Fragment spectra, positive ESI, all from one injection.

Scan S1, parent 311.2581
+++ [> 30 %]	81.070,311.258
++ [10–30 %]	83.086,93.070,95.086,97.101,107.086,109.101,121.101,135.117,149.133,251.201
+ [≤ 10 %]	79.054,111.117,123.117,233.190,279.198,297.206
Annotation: The ion is C19H35O3+. (p = 1.00). Retention 621 s.
Assigned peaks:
79.054 = C6H7+
81.070 = C6H9+
83.086 = C6H11+
93.070 = C7H9+
95.086 = C7H11+
97.101 = C7H13+
107.086 = C8H11+
109.101 = C8H13+
111.117 = C8H15+
121.101 = C9H13+
123.117 = C9H15+
135.117 = C10H15+
149.133 = C11H17+
233.190 = C16H25O+ loss of C3H10O2
251.201 = C16H27O2+ loss of C3H8O
311.258 = C19H35O3+ (precursor)

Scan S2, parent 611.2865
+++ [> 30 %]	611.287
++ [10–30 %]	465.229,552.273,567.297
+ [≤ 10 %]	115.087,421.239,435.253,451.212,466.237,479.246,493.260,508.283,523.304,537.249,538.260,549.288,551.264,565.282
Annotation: C35H39N4O6+; most likely C35H38N4O6 as [M+H]+. No structure assigned. Likely class: Tetrapyrroles and derivatives. (p = 0.94). Retention 623 s.
Assigned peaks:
115.087 = C5H11N2O+
435.253 = C28H35O4+
465.229 = C29H29N4O2+
537.249 = C32H33N4O4+ loss of C3H6O2
538.260 = C34H36NO5+ loss of CH3N3O
549.288 = C34H37N4O3+ loss of CH2O3
565.282 = C34H37N4O4+ loss of CH2O2
567.297 = C34H39N4O4+ loss of CO2
611.287 = C35H39N4O6+ (precursor)

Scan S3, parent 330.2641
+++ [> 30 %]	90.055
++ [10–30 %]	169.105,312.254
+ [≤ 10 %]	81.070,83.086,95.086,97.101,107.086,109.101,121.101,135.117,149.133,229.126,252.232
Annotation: C18H36NO4+; most likely C18H35NO4 as [M+H]+. No structure assigned. (p = 0.97). Retention 623 s.
Assigned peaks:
81.070 = C6H9+
83.086 = C6H11+
90.055 = C3H8NO2+
95.086 = C7H11+
97.101 = C7H13+
107.086 = C8H11+
109.101 = C8H13+
121.101 = C9H13+
135.117 = C10H15+
149.133 = C11H17+
252.232 = C16H30NO+ loss of C2H6O3
312.254 = C18H34NO3+ loss of H2O

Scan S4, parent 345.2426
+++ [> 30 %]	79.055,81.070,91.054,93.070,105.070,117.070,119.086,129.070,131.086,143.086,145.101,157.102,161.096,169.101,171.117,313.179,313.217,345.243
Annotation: The ion is C22H33O3+. (p = 1.00). Retention 624 s.
Assigned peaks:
79.055 = C6H7+
81.070 = C6H9+
91.054 = C7H7+
93.070 = C7H9+
105.070 = C8H9+
117.070 = C9H9+
119.086 = C9H11+
129.070 = C10H9+
131.086 = C10H11+
143.086 = C11H11+
145.101 = C11H13+
157.102 = C12H13+
161.096 = C11H13O+
169.101 = C13H13+
171.117 = C13H15+
313.217 = C21H29O2+ loss of CH4O
345.243 = C22H33O3+ (precursor)

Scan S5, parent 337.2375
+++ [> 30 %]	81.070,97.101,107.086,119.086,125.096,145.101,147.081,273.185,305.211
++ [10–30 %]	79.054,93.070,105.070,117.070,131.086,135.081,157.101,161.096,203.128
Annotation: The ion is C20H33O4+. (p = 1.00). Retention 626 s.
Assigned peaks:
79.054 = C6H7+
81.070 = C6H9+
93.070 = C7H9+
97.101 = C7H13+
105.070 = C8H9+
107.086 = C8H11+
117.070 = C9H9+
119.086 = C9H11+
125.096 = C8H13O+
131.086 = C10H11+
135.081 = C9H11O+
145.101 = C11H13+
147.081 = C10H11O+
157.101 = C12H13+
161.096 = C11H13O+
203.128 = C10H19O4+
273.185 = C18H25O2+ loss of C2H8O2
305.211 = C19H29O3+ loss of CH4O

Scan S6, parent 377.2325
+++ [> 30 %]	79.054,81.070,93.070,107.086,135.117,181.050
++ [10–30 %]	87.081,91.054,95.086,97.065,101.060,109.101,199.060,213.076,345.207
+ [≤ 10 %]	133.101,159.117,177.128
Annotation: The ion is C22H33O5+. (p = 1.00). Retention 629 s.
Assigned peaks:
79.054 = C6H7+
81.070 = C6H9+
87.081 = C5H11O+
91.054 = C7H7+
93.070 = C7H9+
95.086 = C7H11+
97.065 = C6H9O+
101.060 = C5H9O2+
107.086 = C8H11+
109.101 = C8H13+
133.101 = C10H13+
135.117 = C10H15+
159.117 = C12H15+
177.128 = C12H17O+
181.050 = C9H9O4+
199.060 = C9H11O5+
213.076 = C10H13O5+
345.207 = C21H29O4+ loss of CH4O

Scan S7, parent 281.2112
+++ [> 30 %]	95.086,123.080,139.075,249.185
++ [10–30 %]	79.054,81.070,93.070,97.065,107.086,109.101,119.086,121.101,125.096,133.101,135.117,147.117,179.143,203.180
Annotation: The ion is C17H29O3+. (p = 1.00). Retention 630 s.
Assigned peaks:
79.054 = C6H7+
81.070 = C6H9+
93.070 = C7H9+
95.086 = C7H11+
97.065 = C6H9O+
107.086 = C8H11+
109.101 = C8H13+
119.086 = C9H11+
121.101 = C9H13+
123.080 = C8H11O+
125.096 = C8H13O+
133.101 = C10H13+
135.117 = C10H15+
139.075 = C8H11O2+
147.117 = C11H15+
179.143 = C12H19O+
203.180 = C15H23+ loss of C2H6O3
249.185 = C16H25O2+ loss of CH4O

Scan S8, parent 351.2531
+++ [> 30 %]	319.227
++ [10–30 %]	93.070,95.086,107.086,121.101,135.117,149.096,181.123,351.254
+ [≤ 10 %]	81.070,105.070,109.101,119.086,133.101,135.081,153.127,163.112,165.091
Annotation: C21H35O4+; most likely C21H34O4 as [M+H]+. No structure assigned. (p = 0.74). Retention 630 s.
Assigned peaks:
81.070 = C6H9+
93.070 = C7H9+
95.086 = C7H11+
105.070 = C8H9+
107.086 = C8H11+
109.101 = C8H13+
119.086 = C9H11+
121.101 = C9H13+
133.101 = C10H13+
135.081 = C9H11O+
135.117 = C10H15+
149.096 = C10H13O+
153.127 = C10H17O+
163.112 = C11H15O+
165.091 = C10H13O2+
181.123 = C11H17O2+
319.227 = C20H31O3+ loss of CH4O
351.254 = C21H35O4+ (precursor)

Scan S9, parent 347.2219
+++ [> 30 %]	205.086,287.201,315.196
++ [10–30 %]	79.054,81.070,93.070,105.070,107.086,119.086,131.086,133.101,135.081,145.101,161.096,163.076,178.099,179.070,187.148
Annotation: The ion is C21H31O4+. (p = 1.00). Retention 631 s.
Assigned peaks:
79.054 = C6H7+
81.070 = C6H9+
93.070 = C7H9+
105.070 = C8H9+
107.086 = C8H11+
119.086 = C9H11+
131.086 = C10H11+
133.101 = C10H13+
135.081 = C9H11O+
145.101 = C11H13+
161.096 = C11H13O+
163.076 = C10H11O2+
178.099 = C11H14O2+•
179.070 = C10H11O3+
187.148 = C14H19+
205.086 = C12H13O3+
287.201 = C19H27O2+ loss of C2H4O2
315.196 = C20H27O3+ loss of CH4O

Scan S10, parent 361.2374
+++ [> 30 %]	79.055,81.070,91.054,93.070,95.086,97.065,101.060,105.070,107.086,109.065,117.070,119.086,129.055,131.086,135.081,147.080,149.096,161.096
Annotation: The ion is C22H33O4+. (p = 1.00). Retention 631 s.
Assigned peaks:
79.055 = C6H7+
81.070 = C6H9+
91.054 = C7H7+
93.070 = C7H9+
95.086 = C7H11+
97.065 = C6H9O+
101.060 = C5H9O2+
105.070 = C8H9+
107.086 = C8H11+
109.065 = C7H9O+
117.070 = C9H9+
119.086 = C9H11+
129.055 = C6H9O3+
131.086 = C10H11+
135.081 = C9H11O+
147.080 = C10H11O+
149.096 = C10H13O+
161.096 = C11H13O+

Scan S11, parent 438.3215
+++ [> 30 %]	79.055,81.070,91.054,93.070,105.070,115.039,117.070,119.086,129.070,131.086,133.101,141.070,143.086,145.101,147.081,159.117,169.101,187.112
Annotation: The ion is C25H44NO5+. (p = 0.99). Retention 632 s.
Assigned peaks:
79.055 = C6H7+
81.070 = C6H9+
91.054 = C7H7+
93.070 = C7H9+
105.070 = C8H9+
115.039 = C5H7O3+
117.070 = C9H9+
119.086 = C9H11+
129.070 = C10H9+
131.086 = C10H11+
133.101 = C10H13+
141.070 = C11H9+
143.086 = C11H11+
145.101 = C11H13+
147.081 = C10H11O+
159.117 = C12H15+
169.101 = C13H13+
187.112 = C13H15O+

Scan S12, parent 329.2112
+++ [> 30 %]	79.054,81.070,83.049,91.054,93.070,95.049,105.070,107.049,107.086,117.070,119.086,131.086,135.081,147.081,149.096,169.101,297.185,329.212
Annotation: The ion is C21H29O3+. (p = 1.00). Retention 633 s.
Assigned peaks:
79.054 = C6H7+
81.070 = C6H9+
83.049 = C5H7O+
91.054 = C7H7+
93.070 = C7H9+
95.049 = C6H7O+
105.070 = C8H9+
107.049 = C7H7O+
107.086 = C8H11+
117.070 = C9H9+
119.086 = C9H11+
131.086 = C10H11+
135.081 = C9H11O+
147.081 = C10H11O+
149.096 = C10H13O+
169.101 = C13H13+
297.185 = C20H25O2+ loss of CH4O
329.212 = C21H29O3+ (precursor)

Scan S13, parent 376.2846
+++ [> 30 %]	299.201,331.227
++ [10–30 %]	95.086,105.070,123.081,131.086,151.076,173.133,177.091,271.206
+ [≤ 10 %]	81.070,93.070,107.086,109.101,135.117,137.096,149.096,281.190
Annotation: Tentative composition C23H38NO3+. (p = 0.88). Retention 634 s.
Assigned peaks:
81.070 = C6H9+
93.070 = C7H9+
95.086 = C7H11+
105.070 = C8H9+
107.086 = C8H11+
109.101 = C8H13+
123.081 = C8H11O+
131.086 = C10H11+
135.117 = C10H15+
137.096 = C9H13O+
149.096 = C10H13O+
151.076 = C9H11O2+
173.133 = C13H17+
177.091 = C11H13O2+
271.206 = C19H27O+
281.190 = C20H25O+ loss of C3H13NO2
299.201 = C20H27O2+ loss of C3H11NO
331.227 = C21H31O3+ loss of C2H7N

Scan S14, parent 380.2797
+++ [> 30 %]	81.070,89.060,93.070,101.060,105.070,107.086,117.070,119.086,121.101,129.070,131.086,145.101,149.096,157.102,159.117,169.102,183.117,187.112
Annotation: C22H38NO4+; most likely C22H34O4 as [M+NH4]+. No structure assigned. (p = 0.97). Retention 636 s.
Assigned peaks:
81.070 = C6H9+
93.070 = C7H9+
101.060 = C5H9O2+
105.070 = C8H9+
107.086 = C8H11+
117.070 = C9H9+
119.086 = C9H11+
121.101 = C9H13+
129.070 = C10H9+
131.086 = C10H11+
145.101 = C11H13+
149.096 = C10H13O+
157.102 = C12H13+
159.117 = C12H15+
169.102 = C13H13+
183.117 = C14H15+
187.112 = C13H15O+

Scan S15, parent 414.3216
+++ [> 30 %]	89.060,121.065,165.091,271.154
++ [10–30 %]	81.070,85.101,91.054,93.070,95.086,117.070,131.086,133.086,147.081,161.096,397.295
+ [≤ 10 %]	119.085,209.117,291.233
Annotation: The ion is C23H44NO5+. (p = 1.00). Retention 636 s.
Assigned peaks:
81.070 = C6H9+
85.101 = C6H13+
91.054 = C7H7+
93.070 = C7H9+
95.086 = C7H11+
117.070 = C9H9+
119.085 = C9H11+
121.065 = C8H9O+
131.086 = C10H11+
147.081 = C10H11O+
161.096 = C11H13O+
165.091 = C10H13O2+
209.117 = C12H17O3+
271.154 = C14H23O5+
397.295 = C23H41O5+ loss of NH3

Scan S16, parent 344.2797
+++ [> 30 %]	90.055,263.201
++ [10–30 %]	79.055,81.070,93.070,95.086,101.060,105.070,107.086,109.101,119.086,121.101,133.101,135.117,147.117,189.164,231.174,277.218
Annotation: Tentative composition C19H38NO4+. (p = 0.51). Retention 636 s.
Assigned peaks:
79.055 = C6H7+
81.070 = C6H9+
90.055 = C3H8NO2+
93.070 = C7H9+
95.086 = C7H11+
101.060 = C5H9O2+
105.070 = C8H9+
107.086 = C8H11+
109.101 = C8H13+
119.086 = C9H11+
121.101 = C9H13+
133.101 = C10H13+
135.117 = C10H15+
147.117 = C11H15+
189.164 = C14H21+
231.174 = C16H23O+
263.201 = C17H27O2+ loss of C2H11NO2
277.218 = C18H29O2+ loss of CH9NO2

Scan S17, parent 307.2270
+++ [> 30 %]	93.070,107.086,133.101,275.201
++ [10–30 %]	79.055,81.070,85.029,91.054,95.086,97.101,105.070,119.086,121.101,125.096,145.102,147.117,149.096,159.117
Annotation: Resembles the [M+H-2H2O]+ spectrum of FA 18:2;O3 (m/z 293.2111); the precursor differs by +CH2. Ion formula C19H31O3+. Reads as one more CH2 (methylated form or homolog). Treat the relationship as a lead only. Retention 638 s.
Assigned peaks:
79.055 = C6H7+
81.070 = C6H9+
91.054 = C7H7+
93.070 = C7H9+
95.086 = C7H11+
97.101 = C7H13+
105.070 = C8H9+
107.086 = C8H11+
119.086 = C9H11+
121.101 = C9H13+
125.096 = C8H13O+
133.101 = C10H13+
145.102 = C11H13+
147.117 = C11H15+
149.096 = C10H13O+
159.117 = C12H15+
275.201 = C18H27O2+ loss of CH4O

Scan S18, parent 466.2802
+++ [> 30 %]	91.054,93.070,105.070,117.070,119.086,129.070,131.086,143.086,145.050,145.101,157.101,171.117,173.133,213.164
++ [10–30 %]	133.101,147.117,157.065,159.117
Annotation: C25H40NO7+; most likely C25H36O7 as [M+NH4]+. No structure assigned. (p = 0.98). Retention 640 s.
Assigned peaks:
91.054 = C7H7+
93.070 = C7H9+
105.070 = C8H9+
117.070 = C9H9+
119.086 = C9H11+
129.070 = C10H9+
131.086 = C10H11+
133.101 = C10H13+
143.086 = C11H11+
145.050 = C6H9O4+
145.101 = C11H13+
147.117 = C11H15+
157.065 = C11H9O+
157.101 = C12H13+
159.117 = C12H15+
171.117 = C13H15+
173.133 = C13H17+
213.164 = C16H21+

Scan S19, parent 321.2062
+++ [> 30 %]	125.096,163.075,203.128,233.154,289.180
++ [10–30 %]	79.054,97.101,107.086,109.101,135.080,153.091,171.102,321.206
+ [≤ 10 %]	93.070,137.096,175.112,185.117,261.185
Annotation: C19H29O4+; most likely C19H28O4 as [M+H]+. No structure assigned. (p = 0.98). Retention 642 s.
Assigned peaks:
79.054 = C6H7+
93.070 = C7H9+
97.101 = C7H13+
107.086 = C8H11+
109.101 = C8H13+
125.096 = C8H13O+
135.080 = C9H11O+
137.096 = C9H13O+
153.091 = C9H13O2+
163.075 = C10H11O2+
171.102 = C9H15O3+
175.112 = C12H15O+
185.117 = C10H17O3+
203.128 = C10H19O4+
233.154 = C15H21O2+ loss of C4H8O2
261.185 = C17H25O2+ loss of C2H4O2
289.180 = C18H25O3+ loss of CH4O
321.206 = C19H29O4+ (precursor)

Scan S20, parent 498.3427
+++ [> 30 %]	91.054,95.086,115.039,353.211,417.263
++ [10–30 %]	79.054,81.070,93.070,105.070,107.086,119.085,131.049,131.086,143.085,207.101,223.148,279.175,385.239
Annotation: C27H48NO7+; most likely C27H44O7 as [M+NH4]+. No structure assigned. (p = 0.91). Retention 642 s.
Assigned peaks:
79.054 = C6H7+
81.070 = C6H9+
91.054 = C7H7+
93.070 = C7H9+
95.086 = C7H11+
105.070 = C8H9+
107.086 = C8H11+
115.039 = C5H7O3+
119.085 = C9H11+
131.049 = C9H7O+
131.086 = C10H11+
143.085 = C11H11+
207.101 = C12H15O3+
223.148 = C17H19+
385.239 = C24H33O4+
417.263 = C25H37O5+ loss of C2H11NO2

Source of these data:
Source given for the study: Ocean Environmental Samples
Acquired on: Q Exactive
Method: Q Exactive
Dataset: 220420 EcoHABMBARI0421 EnvMetabOrbi
